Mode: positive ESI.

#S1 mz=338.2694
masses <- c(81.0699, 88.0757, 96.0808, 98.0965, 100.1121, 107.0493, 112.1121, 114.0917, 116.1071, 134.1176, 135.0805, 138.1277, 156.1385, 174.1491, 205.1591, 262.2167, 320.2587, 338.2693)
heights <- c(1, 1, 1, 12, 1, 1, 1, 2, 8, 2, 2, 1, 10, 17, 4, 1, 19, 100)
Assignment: Main product ions: 320.2587 C20H34NO2+, 174.1491 C9H20NO2+, 156.1385 C9H18NO+, 98.0965 C6H12N+. Likely formula C20H35NO3 ([M+H]+, ion C20H36NO3+). tR 7.3 min.

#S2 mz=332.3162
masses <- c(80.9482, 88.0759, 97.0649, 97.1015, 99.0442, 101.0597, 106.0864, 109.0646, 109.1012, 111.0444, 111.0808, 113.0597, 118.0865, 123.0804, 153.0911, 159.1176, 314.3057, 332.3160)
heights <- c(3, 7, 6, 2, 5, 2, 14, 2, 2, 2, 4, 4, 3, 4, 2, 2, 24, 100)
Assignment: Fragment formulas: 314.3057 C19H40NO2+, 106.0864 C4H12NO2+. Likely formula C19H41NO3 ([M+H]+, ion C19H42NO3+). tR 7.1 min.

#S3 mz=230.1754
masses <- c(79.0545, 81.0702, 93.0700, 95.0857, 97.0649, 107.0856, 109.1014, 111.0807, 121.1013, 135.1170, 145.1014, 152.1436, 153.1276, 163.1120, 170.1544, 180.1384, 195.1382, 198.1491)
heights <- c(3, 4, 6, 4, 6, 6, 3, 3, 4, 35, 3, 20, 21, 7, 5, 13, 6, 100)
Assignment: Fragments: 198.1491 C11H20NO2+, 180.1384 C11H18NO+, 163.1120 C11H15O+, 153.1276 C10H17O+, 152.1436 C10H18N+, 135.1170 C10H15+. Likely formula C12H23NO3 ([M+H]+, ion C12H24NO3+). tR 7.3 min.

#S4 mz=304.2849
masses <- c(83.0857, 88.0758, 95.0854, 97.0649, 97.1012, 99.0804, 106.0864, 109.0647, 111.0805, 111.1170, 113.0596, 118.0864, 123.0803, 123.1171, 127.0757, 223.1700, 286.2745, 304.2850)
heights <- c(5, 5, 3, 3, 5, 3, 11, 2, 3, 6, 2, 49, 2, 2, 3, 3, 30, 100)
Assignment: Fragments: 286.2745 C17H36NO2+, 118.0864 C5H12NO2+. Ion formula C17H38NO3+; adduct and structure open. tR 7.3 min.
Ranked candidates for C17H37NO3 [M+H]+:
  CCCCCCCCCCC(O)CCN(CCO)CCO (in silico), p=0.06
  CCCCCCCCCCCC(O)CN(CCO)CCO (in silico), p=0.06
  none of these, p=0.88

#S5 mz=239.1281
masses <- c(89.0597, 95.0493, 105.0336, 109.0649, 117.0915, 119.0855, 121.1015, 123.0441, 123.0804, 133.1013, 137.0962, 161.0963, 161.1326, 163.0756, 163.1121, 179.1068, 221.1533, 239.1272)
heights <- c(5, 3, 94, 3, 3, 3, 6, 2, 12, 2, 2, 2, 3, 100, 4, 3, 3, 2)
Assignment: Main product ions: 163.1121 C11H15O+, 163.0756 C10H11O2+, 121.1015 C9H13+, 105.0336 C7H5O+, 89.0597 C4H9O2+. Likely formula C13H18O4 ([M+H]+, ion C13H19O4+). Class: Benzene and substituted derivatives. tR 7.5 min.

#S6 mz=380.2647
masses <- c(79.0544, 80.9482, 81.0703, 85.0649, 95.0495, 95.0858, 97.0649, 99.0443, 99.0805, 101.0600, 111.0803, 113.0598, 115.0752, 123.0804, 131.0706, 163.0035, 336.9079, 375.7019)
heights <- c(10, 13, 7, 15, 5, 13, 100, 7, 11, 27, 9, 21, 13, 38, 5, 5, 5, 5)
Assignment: Peaks explained: 101.0600 C5H9O2+, 97.0649 C6H9O+. Likely formula C18H34O7 ([M+NH4]+, ion C18H38NO7+). tR 7.5 min.

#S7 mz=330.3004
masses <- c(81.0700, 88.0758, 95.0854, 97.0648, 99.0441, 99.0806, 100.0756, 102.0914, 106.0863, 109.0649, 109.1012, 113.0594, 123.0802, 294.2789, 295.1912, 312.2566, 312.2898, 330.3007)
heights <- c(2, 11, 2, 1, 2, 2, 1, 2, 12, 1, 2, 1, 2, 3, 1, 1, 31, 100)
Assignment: Fragment formulas: 312.2898 C19H38NO2+, 294.2789 C19H36NO+. Ion formula C19H40NO3+; adduct and structure open. tR 7.2 min.

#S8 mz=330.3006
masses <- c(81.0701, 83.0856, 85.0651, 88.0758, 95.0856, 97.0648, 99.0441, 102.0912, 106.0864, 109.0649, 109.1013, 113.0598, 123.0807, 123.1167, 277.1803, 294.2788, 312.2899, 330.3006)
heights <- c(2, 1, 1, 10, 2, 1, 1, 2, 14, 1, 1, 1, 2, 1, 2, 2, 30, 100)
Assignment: Assigned ions: 312.2899 C19H38NO2+, 294.2788 C19H36NO+, 95.0856 C7H11+. Ion formula C19H40NO3+; adduct and structure open. tR 7.1 min.

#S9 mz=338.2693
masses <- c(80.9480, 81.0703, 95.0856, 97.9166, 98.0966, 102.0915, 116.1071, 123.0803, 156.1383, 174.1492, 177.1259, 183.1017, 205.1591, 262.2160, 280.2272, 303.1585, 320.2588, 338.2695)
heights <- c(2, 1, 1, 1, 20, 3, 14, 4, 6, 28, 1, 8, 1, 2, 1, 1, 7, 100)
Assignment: Fragments: 174.1492 C9H20NO2+, 116.1071 C6H14NO+, 98.0966 C6H12N+. Likely formula C20H35NO3 ([M+H]+, ion C20H36NO3+). tR 7.2 min.

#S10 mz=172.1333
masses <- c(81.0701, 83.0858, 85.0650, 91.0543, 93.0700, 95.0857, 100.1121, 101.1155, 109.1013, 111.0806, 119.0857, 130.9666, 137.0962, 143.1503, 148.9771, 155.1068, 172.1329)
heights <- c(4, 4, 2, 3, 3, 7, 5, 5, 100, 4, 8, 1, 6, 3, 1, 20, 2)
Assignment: Assigned ions: 155.1068 C9H15O2+, 119.0857 C9H11+, 109.1013 C8H13+. Ion formula C9H18NO2+; adduct and structure open. tR 7.0 min.

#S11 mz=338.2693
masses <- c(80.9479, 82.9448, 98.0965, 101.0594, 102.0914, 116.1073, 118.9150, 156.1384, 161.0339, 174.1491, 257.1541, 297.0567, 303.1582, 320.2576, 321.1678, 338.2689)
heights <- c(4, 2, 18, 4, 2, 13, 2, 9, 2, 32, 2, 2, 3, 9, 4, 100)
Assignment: Peaks explained: 174.1491 C9H20NO2+, 116.1073 C6H14NO+, 98.0965 C6H12N+. Likely formula C20H35NO3 ([M+H]+, ion C20H36NO3+). tR 7.5 min.

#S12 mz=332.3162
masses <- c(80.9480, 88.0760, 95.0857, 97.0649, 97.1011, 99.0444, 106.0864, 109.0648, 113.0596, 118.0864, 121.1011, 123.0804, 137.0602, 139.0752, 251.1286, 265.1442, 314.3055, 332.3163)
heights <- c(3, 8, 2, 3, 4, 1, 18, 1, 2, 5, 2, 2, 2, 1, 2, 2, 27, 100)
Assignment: Peaks explained: 314.3055 C19H40NO2+, 118.0864 C5H12NO2+, 106.0864 C4H12NO2+, 88.0760 C4H10NO+. Likely formula C19H41NO3 ([M+H]+, ion C19H42NO3+). tR 7.5 min.

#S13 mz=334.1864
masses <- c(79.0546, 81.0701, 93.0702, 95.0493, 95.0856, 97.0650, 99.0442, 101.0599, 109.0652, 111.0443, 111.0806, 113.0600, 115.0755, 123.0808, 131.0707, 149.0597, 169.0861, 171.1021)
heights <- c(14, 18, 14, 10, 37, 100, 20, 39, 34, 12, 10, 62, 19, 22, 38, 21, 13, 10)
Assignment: Assigned ions: 113.0600 C6H9O2+, 97.0650 C6H9O+. Likely formula C15H24O7 ([M+NH4]+, ion C15H28NO7+). tR 7.0 min.
Ranked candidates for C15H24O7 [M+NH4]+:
  CC1(C)OCC(C2OC(C)(C)OC2C2OC(C)(C)OC2=O)O1, p=0.11
  none of these, p=0.89

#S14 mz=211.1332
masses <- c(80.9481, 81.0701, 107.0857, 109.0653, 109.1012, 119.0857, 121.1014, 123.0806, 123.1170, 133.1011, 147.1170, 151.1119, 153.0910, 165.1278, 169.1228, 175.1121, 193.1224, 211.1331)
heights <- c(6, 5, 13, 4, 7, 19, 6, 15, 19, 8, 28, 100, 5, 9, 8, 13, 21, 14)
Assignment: Fragments: 193.1224 C12H17O2+, 151.1119 C10H15O+, 147.1170 C11H15+, 123.1170 C9H15+. Likely formula C12H18O3 ([M+H]+, ion C12H19O3+). tR 7.0 min.

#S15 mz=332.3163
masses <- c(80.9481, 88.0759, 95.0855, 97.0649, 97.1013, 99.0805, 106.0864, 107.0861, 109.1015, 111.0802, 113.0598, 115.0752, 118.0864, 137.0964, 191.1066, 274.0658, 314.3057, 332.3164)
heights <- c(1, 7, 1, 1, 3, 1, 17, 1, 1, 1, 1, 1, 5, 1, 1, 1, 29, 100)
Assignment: Peaks explained: 314.3057 C19H40NO2+, 118.0864 C5H12NO2+, 106.0864 C4H12NO2+, 97.1013 C7H13+, 97.0649 C6H9O+, 88.0759 C4H10NO+. Likely formula C19H41NO3 ([M+H]+, ion C19H42NO3+). tR 7.3 min.

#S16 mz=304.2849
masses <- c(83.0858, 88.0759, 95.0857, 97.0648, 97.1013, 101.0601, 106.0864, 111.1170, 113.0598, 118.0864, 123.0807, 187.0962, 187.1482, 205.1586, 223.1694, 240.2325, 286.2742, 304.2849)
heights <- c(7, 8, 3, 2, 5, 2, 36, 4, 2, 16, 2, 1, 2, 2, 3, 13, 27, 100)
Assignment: Assigned ions: 286.2742 C17H36NO2+, 106.0864 C4H12NO2+. Ion formula C17H38NO3+; adduct and structure open. tR 7.2 min.
Ranked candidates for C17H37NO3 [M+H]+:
  CCCCCCCCCCC(O)CCN(CCO)CCO (in silico), p=0.06
  CCCCCCCCCCCC(O)CN(CCO)CCO (in silico), p=0.06
  none of these, p=0.88

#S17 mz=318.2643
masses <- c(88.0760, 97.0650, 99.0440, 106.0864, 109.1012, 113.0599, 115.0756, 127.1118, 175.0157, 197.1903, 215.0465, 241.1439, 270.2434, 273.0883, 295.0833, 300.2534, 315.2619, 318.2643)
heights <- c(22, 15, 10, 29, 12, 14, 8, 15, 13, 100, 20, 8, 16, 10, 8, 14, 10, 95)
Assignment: Fragments: 270.2434 C16H32NO2+, 197.1903 C13H25O+, 127.1118 C8H15O+, 106.0864 C4H12NO2+, 97.0650 C6H9O+, 88.0760 C4H10NO+. Best ion formula, uncertain: C17H36NO4+. tR 6.9 min.

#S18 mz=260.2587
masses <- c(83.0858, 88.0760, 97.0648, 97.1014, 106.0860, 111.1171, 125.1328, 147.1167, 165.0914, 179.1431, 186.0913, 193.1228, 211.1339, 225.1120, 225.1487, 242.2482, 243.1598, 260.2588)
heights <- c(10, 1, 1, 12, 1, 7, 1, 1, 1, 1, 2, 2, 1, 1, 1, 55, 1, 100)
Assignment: Fragments: 242.2482 C15H32NO+, 111.1171 C8H15+, 97.1014 C7H13+, 83.0858 C6H11+. Ion formula C15H34NO2+; adduct and structure open. tR 7.0 min.

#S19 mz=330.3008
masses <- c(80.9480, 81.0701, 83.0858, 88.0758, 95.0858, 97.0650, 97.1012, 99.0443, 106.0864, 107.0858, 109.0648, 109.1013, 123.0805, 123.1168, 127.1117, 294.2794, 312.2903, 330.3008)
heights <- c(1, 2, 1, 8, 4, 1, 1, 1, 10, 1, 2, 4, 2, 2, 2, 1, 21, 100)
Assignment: Assigned ions: 312.2903 C19H38NO2+, 109.1013 C8H13+, 95.0858 C7H11+, 81.0701 C6H9+. Ion formula C19H40NO3+; adduct and structure open. tR 7.5 min.

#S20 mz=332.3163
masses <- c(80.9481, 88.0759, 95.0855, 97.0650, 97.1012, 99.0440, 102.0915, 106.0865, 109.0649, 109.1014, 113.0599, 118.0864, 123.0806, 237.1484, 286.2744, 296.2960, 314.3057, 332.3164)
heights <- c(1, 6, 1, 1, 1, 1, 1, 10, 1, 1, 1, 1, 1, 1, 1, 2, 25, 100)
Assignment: Fragments: 314.3057 C19H40NO2+, 106.0865 C4H12NO2+. Likely formula C19H41NO3 ([M+H]+, ion C19H42NO3+). tR 6.9 min.

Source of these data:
Source given for the study: Ocean Environmental Samples
MS platform: Q Exactive
Study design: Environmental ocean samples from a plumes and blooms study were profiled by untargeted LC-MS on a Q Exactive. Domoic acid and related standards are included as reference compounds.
Sample metadata: method: Q Exactive LC-MS
Project: 220420 PlumesBlooms EnvMetabOrbi
Tags: Ocean
